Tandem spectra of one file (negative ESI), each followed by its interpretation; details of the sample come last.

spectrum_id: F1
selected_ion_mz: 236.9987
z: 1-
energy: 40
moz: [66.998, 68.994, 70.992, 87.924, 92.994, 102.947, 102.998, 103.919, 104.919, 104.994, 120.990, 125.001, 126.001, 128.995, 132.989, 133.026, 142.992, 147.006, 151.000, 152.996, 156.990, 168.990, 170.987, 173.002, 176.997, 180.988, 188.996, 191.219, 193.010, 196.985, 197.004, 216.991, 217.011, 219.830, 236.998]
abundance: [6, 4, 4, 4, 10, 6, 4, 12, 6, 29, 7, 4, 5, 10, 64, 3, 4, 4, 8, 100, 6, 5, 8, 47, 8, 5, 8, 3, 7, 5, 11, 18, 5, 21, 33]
label: [null, null, null, null, "C3F3-", null, null, null, null, "C4F3-", "C4F3O-", null, null, null, null, null, "C4F5-", null, null, null, "C4HF4O2-", null, null, "C5H2F5O-", "C4H2F5O2-", "C6HF4O2-", "C5H2F5O2-", null, "C5H3F6O-", null, null, "C6H2F5O3-", null, null, "C6H3F6O3- precursor"]
Composition C6H3F6O3-; not identified further. Confidence 0.98. RT 5.5 min.

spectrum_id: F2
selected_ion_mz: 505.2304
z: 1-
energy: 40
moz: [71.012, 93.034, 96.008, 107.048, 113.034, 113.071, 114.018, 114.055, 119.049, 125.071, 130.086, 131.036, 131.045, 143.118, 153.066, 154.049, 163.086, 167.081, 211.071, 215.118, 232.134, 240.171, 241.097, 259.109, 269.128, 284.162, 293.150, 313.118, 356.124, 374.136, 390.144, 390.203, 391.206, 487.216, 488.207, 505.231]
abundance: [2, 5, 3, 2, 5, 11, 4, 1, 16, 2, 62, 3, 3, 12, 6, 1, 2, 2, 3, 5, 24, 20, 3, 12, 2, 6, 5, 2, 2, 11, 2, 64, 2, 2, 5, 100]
label: [null, "C6H5O-", "C4H2NO2-", null, "C4H5N2O2-", "C5H9N2O-", "C4H4NO3-", null, "C8H7O-", null, "C6H12NO2-", null, "C4H7N2O3-", "C7H15N2O-", "C7H9N2O2-", null, null, null, "C9H11N2O4-", "C13H15N2O-", "C14H18NO2-", null, "C14H13N2O2-", null, null, null, null, null, null, null, null, null, null, null, null, "C24H33N4O8- precursor"]
Ion C24H33N4O8-, likely [M-H]- of C24H34N4O8; structure open. Confidence 0.97. RT 5.5 min.

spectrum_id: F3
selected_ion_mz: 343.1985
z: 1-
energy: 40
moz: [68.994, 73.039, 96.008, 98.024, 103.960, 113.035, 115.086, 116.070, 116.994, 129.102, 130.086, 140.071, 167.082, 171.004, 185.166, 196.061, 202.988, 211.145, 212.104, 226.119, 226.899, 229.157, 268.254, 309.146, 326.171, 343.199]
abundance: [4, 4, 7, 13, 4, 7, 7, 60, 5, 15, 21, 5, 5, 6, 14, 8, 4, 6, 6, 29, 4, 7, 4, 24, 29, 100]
label: [null, "C2H5N2O-", "C4H2NO2-", "C4H4NO2-", null, "C4H5N2O2-", "C5H11N2O-", "C5H10NO2-", "C2HN2O4-", "C6H13N2O-", "C6H12NO2-", "C7H10NO2-", "C8H11N2O2-", "C5H3N2O5-", "C10H21N2O-", "C9H10NO4-", null, "C11H19N2O2-", "C9H14N3O3-", "C10H16N3O3-", null, null, null, null, "C15H24N3O5-", "C15H27N4O5- precursor"]
Ion C15H27N4O5-, likely [M-H]- of C15H28N4O5; structure open. Confidence 0.98. RT 5.5 min.

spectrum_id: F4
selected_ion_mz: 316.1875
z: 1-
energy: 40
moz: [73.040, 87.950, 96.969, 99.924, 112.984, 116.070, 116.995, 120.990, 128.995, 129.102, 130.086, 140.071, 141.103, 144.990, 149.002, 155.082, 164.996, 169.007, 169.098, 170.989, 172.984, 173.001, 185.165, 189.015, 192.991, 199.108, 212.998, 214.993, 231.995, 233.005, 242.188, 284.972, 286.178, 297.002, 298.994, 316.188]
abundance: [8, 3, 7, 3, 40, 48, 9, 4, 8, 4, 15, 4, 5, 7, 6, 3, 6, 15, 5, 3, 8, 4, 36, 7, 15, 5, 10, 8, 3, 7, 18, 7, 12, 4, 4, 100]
label: ["C2H5N2O-", null, null, null, null, "C5H10NO2-", "C2HN2O4-", null, null, "C6H13N2O-", "C6H12NO2-", "C7H10NO2-", "C7H13N2O-", "C3HN2O5-", null, "C7H11N2O2-", null, null, "C8H13N2O2-", null, null, null, "C10H21N2O-", null, null, "C9H15N2O3-", null, null, null, null, "C12H24N3O2-", null, "C13H24N3O4-", null, null, "C14H26N3O5- precursor"]
Ion C14H26N3O5-, likely [M-H]- of C14H27N3O5; structure open. Confidence 0.99. RT 5.5 min.

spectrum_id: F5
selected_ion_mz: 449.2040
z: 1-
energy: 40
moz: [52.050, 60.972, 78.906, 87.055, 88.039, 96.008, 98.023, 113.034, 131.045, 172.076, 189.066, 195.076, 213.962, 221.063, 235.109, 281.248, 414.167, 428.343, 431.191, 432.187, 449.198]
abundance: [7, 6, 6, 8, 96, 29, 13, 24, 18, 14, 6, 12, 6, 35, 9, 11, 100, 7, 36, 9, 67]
label: [null, null, null, "C3H7N2O-", "C3H6NO2-", "C4H2NO2-", "C4H4NO2-", "C4H5N2O2-", "C4H7N2O3-", "C11H10NO-", "C10H9N2O2-", "C9H11N2O3-", null, null, null, null, "C21H24N3O6-", null, "C21H27N4O6-", null, "C21H29N4O7- precursor"]
Ion C21H29N4O7-, likely [M-H]- of C21H30N4O7; structure open. Class: Polypeptides. Confidence 0.95. RT 5.5 min.

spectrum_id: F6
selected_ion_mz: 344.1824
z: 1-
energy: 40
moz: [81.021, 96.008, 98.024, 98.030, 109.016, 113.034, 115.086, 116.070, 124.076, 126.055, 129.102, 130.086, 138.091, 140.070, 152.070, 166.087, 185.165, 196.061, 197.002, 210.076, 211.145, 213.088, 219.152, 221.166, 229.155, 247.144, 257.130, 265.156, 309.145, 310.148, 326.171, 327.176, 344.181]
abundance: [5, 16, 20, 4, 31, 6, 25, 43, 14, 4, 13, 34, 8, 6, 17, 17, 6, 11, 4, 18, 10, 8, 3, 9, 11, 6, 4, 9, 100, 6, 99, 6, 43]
label: [null, "C4H2NO2-", "C4H4NO2-", null, null, "C4H5N2O2-", "C5H11N2O-", "C5H10NO2-", "C7H10NO-", "C6H8NO2-", "C6H13N2O-", "C6H12NO2-", "C8H12NO-", "C7H10NO2-", "C8H10NO2-", "C9H12NO2-", "C10H21N2O-", "C9H10NO4-", null, "C10H12NO4-", "C11H19N2O2-", null, null, "C13H21N2O-", "C11H21N2O3-", "C14H19N2O2-", null, "C14H21N2O3-", "C15H21N2O5-", null, "C15H24N3O5-", null, "C15H26N3O6- precursor"]
Ion C15H26N3O6-, likely [M-H]- of C15H27N3O6; structure open. Confidence 0.99. RT 5.5 min.

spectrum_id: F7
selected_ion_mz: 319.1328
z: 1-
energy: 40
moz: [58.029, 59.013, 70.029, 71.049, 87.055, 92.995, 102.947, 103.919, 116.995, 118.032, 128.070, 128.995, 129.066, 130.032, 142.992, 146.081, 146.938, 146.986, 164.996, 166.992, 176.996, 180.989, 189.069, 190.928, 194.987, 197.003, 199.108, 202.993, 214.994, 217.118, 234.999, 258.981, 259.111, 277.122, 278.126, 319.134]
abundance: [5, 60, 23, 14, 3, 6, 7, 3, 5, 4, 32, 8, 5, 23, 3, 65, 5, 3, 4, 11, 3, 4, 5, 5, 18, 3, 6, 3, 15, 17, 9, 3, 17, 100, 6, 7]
label: ["C2H4NO-", "C2H3O2-", "C3H4NO-", "C4H7O-", null, null, null, null, "C2HN2O4-", "C4H8NOS-", "C6H10NO2-", "C3HN2O4-", "C5H9N2O2-", "C5H8NOS-", null, "C6H12NO3-", null, null, null, null, null, null, "C7H13N2O2S-", null, null, null, "C9H15N2O3-", null, null, "C9H17N2O4-", null, null, "C11H19N2O3S-", "C11H21N2O4S-", null, "C13H23N2O5S- precursor"]
Composition C13H23N2O5S-; not identified further. Class: Carboxylic acids and derivatives. Confidence 1.00. RT 5.5 min.

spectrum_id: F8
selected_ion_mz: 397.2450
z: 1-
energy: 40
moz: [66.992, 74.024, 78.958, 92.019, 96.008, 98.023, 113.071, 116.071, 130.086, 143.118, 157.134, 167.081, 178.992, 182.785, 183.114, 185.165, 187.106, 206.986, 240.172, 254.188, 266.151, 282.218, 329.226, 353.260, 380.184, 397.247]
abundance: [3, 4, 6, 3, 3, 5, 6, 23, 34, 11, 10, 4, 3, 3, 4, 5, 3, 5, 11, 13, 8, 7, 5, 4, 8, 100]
label: [null, "C2H4NO2-", null, null, "C4H2NO2-", "C4H4NO2-", "C5H9N2O-", "C5H10NO2-", "C6H12NO2-", "C7H15N2O-", "C8H17N2O-", "C8H11N2O2-", null, null, "C9H15N2O2-", "C10H21N2O-", "C8H15N2O3-", null, null, null, null, "C15H28N3O2-", null, null, null, "C19H33N4O5- precursor"]
Ion C19H33N4O5-, likely [M-H]- of C19H34N4O5; structure open. Class: Polypeptides. Confidence 0.97. RT 5.5 min.

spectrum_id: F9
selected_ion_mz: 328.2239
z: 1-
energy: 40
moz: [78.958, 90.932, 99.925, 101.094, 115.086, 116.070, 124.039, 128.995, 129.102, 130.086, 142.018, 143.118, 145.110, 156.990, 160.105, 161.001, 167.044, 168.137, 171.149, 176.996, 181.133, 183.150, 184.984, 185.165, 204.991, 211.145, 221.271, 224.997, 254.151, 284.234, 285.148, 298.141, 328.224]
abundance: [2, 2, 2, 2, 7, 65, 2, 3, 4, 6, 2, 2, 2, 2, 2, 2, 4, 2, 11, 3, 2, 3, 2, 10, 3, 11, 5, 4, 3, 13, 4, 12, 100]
label: [null, null, null, null, "C5H11N2O-", "C5H10NO2-", null, "C3HN2O4-", "C6H13N2O-", "C6H12NO2-", null, null, null, null, null, null, "C7H7N2O3-", null, "C9H19N2O-", null, null, "C10H19N2O-", null, "C10H21N2O-", null, "C11H19N2O2-", null, null, "C12H20N3O3-", "C15H30N3O2-", null, null, "C16H30N3O4- precursor"]
Ion C16H30N3O4-, likely [M-H]- of C16H31N3O4; structure open. Class: Polypeptides. Confidence 0.98. RT 5.5 min.

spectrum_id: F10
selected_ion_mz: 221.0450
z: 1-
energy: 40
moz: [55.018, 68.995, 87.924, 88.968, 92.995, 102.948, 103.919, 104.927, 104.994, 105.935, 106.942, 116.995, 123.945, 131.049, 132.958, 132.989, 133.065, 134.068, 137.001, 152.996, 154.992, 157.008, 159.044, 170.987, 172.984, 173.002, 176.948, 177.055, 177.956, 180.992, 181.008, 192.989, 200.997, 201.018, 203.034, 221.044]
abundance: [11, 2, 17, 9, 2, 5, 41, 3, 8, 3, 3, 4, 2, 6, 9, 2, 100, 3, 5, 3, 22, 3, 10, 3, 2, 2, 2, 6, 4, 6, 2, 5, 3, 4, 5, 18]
label: ["C3H3O-", null, null, null, null, null, null, null, null, null, null, null, null, "C9H7O-", null, null, "C9H9O-", null, null, null, null, null, "C10H7O2-", null, null, null, null, "C10H9O3-", null, null, null, null, null, null, "C11H7O4-", "C11H9O5- precursor"]
Ion C11H9O5-, likely [M-H]- of C11H10O5; structure open. Confidence 0.99. RT 5.5 min.
Possible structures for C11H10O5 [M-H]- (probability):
10% 2-Succinylbenzoate, O=C(O)CCC(=O)c1ccccc1C(=O)O
90% none of these

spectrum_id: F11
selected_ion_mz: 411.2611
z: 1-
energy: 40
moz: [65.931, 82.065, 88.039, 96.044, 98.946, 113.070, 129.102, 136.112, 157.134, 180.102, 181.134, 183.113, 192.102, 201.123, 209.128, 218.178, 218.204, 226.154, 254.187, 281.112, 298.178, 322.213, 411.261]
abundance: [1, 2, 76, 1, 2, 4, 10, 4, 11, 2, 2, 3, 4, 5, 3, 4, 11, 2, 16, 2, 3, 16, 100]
label: [null, null, "C3H6NO2-", null, null, "C5H9N2O-", "C6H13N2O-", "C9H14N-", "C8H17N2O-", null, null, null, "C11H14NO2-", "C9H17N2O3-", null, null, null, null, null, null, null, "C17H28N3O3-", "C20H35N4O5- precursor"]
Composition C20H35N4O5-; not identified further. Confidence 1.00. RT 5.5 min.

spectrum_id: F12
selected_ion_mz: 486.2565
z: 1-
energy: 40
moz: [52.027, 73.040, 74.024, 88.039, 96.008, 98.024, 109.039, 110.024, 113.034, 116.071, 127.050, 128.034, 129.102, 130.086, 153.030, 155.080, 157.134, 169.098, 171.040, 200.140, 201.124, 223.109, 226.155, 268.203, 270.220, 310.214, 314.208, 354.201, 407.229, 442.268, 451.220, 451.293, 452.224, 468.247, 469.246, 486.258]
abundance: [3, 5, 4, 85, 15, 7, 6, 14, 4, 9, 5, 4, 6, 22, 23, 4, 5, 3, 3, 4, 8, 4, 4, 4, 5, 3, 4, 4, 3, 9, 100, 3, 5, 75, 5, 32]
label: [null, "C2H5N2O-", null, "C3H6NO2-", "C4H2NO2-", "C4H4NO2-", "C5H5N2O-", "C5H4NO2-", "C4H5N2O2-", "C5H10NO2-", "C5H7N2O2-", null, "C6H13N2O-", "C6H12NO2-", "C6H5N2O3-", null, "C8H17N2O-", null, null, "C9H18N3O2-", "C9H17N2O3-", null, null, null, "C19H28N-", null, null, "C17H28N3O5-", null, "C20H36N5O6-", "C21H31N4O7-", null, null, "C21H34N5O7-", null, "C21H36N5O8- precursor"]
Ion C21H36N5O8-, likely [M-H]- of C21H37N5O8; structure open. Confidence 0.98. RT 5.6 min.

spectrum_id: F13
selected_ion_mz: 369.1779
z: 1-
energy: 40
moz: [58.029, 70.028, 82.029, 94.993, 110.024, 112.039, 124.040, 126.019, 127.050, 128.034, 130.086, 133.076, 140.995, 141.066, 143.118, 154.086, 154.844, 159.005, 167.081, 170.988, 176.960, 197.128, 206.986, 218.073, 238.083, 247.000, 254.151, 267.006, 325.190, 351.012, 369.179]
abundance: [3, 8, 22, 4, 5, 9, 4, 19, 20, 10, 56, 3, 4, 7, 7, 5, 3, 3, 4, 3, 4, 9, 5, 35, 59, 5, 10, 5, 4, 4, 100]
label: ["C2H4NO-", "C3H4NO-", "C4H4NO-", null, "C5H4NO2-", "C5H6NO2-", "C6H6NO2-", "C5H4NO3-", "C5H7N2O2-", "C5H6NO3-", "C6H12NO2-", "C8H9N2-", null, "C6H9N2O2-", "C7H15N2O-", "C8H12NO2-", null, "C4H3N2O5-", "C8H11N2O2-", null, null, "C10H17N2O2-", null, null, null, null, null, null, null, null, "C16H25N4O6- precursor"]
Composition C16H25N4O6-; not identified further. Confidence 1.00. RT 5.5 min.

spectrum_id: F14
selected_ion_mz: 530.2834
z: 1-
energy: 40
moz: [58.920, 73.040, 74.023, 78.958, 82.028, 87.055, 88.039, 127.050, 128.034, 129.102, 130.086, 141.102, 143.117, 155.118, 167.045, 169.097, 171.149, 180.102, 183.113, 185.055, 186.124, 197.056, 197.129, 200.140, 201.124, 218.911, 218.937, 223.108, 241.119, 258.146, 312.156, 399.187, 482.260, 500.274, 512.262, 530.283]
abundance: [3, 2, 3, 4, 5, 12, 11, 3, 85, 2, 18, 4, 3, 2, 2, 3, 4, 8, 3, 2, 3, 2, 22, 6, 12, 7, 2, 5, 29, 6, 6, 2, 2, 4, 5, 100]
label: [null, null, null, null, "C4H4NO-", "C3H7N2O-", "C3H6NO2-", "C5H7N2O2-", "C5H6NO3-", null, "C6H12NO2-", "C7H13N2O-", null, null, null, null, "C9H19N2O-", "C10H14NO2-", null, null, "C8H16N3O2-", null, "C10H17N2O2-", "C9H18N3O2-", "C9H17N2O3-", null, null, "C11H15N2O3-", null, null, "C14H22N3O5-", null, null, "C22H38N5O8-", null, "C23H40N5O9- precursor"]
Composition C23H40N5O9-; not identified further. Confidence 0.91. RT 5.5 min.

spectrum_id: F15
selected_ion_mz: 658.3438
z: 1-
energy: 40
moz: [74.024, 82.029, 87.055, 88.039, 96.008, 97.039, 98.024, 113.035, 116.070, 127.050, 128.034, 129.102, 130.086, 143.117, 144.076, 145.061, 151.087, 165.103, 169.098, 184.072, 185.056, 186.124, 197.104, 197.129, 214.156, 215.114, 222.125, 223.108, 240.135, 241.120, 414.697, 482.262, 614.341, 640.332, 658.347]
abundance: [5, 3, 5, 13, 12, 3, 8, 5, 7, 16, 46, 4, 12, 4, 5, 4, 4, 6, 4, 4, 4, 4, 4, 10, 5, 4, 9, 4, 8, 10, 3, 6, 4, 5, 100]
label: ["C2H4NO2-", null, "C3H7N2O-", "C3H6NO2-", null, null, null, null, "C5H10NO2-", null, null, "C6H13N2O-", "C6H12NO2-", "C7H15N2O-", "C5H10N3O2-", "C5H9N2O3-", null, null, null, null, "C7H9N2O4-", "C8H16N3O2-", null, null, "C10H20N3O2-", null, null, null, null, null, null, null, null, "C39H44F2N3O3-", "C39H46F2N3O4- precursor"]
Formula only (level 4): ion C39H46F2N3O4-; adduct uncertain. RT 5.5 min.

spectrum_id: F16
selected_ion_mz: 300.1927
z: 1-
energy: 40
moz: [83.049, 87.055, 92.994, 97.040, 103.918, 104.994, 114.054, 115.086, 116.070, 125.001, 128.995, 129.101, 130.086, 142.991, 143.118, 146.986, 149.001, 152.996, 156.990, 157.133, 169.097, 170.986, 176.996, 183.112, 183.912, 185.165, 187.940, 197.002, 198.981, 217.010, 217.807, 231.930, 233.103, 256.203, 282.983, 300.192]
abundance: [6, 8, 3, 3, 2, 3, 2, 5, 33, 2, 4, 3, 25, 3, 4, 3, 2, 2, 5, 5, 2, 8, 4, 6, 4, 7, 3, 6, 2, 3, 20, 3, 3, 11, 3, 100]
label: ["C5H7O-", "C3H7N2O-", null, "C4H5N2O-", null, null, "C5H8NO2-", "C5H11N2O-", "C5H10NO2-", null, "C3HN2O4-", "C6H13N2O-", "C6H12NO2-", null, "C7H15N2O-", null, null, null, null, "C8H17N2O-", "C8H13N2O2-", null, null, "C9H15N2O2-", null, "C10H21N2O-", null, null, null, null, null, null, null, "C13H26N3O2-", null, "C14H26N3O4- precursor"]
Ion C14H26N3O4-, likely [M-H]- of C14H27N3O4; structure open. Confidence 0.98. RT 5.5 min.

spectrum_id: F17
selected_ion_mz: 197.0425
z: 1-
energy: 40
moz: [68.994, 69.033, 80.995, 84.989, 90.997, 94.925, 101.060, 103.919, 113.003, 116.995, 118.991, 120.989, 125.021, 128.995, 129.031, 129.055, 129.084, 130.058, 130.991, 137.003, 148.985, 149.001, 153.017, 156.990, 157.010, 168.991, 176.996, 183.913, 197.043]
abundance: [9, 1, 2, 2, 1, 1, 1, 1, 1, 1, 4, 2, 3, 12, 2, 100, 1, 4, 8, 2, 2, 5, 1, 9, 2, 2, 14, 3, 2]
label: ["CH2NaO2-", null, null, null, null, null, null, null, null, null, null, null, null, null, null, "C6H9O3-", null, null, null, null, null, null, null, null, null, null, null, null, "C7H10NaO5- precursor"]
Composition C7H10NaO5-; not identified further. Another ion of the same compound would help confirm this. Confidence 0.98. RT 5.5 min.

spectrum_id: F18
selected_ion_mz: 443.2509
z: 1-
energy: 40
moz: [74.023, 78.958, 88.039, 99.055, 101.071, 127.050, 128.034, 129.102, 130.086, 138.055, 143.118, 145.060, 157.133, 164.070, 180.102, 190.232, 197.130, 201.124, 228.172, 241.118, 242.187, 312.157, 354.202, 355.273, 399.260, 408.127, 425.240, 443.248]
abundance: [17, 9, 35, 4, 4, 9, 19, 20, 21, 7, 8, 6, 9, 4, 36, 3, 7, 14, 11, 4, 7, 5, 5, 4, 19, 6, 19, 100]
label: ["C2H4NO2-", null, "C3H6NO2-", "C4H7N2O-", "C4H9N2O-", "C5H7N2O2-", "C5H6NO3-", "C6H13N2O-", "C6H12NO2-", "C7H8NO2-", "C7H15N2O-", "C5H9N2O3-", "C8H17N2O-", "C9H10NO2-", "C10H14NO2-", null, "C10H17N2O2-", "C9H17N2O3-", null, "C11H17N2O4-", null, null, "C17H28N3O5-", null, "C19H35N4O5-", null, "C20H33N4O6-", "C20H35N4O7- precursor"]
Composition C20H35N4O7-; not identified further. Class: Polypeptides. Another ion of the same compound would help confirm this. Confidence 0.97. RT 5.5 min.

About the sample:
Sample origin: Edwardsiella tarda
Mass spectrometer: Agilent 6470A
Sample metadata: medium: M9 minimal medium; material: Bacterial cells; time: 5 h; treatment: exogenous L-arginine; strain: ATCC 15947; sample source: Wild-type
Data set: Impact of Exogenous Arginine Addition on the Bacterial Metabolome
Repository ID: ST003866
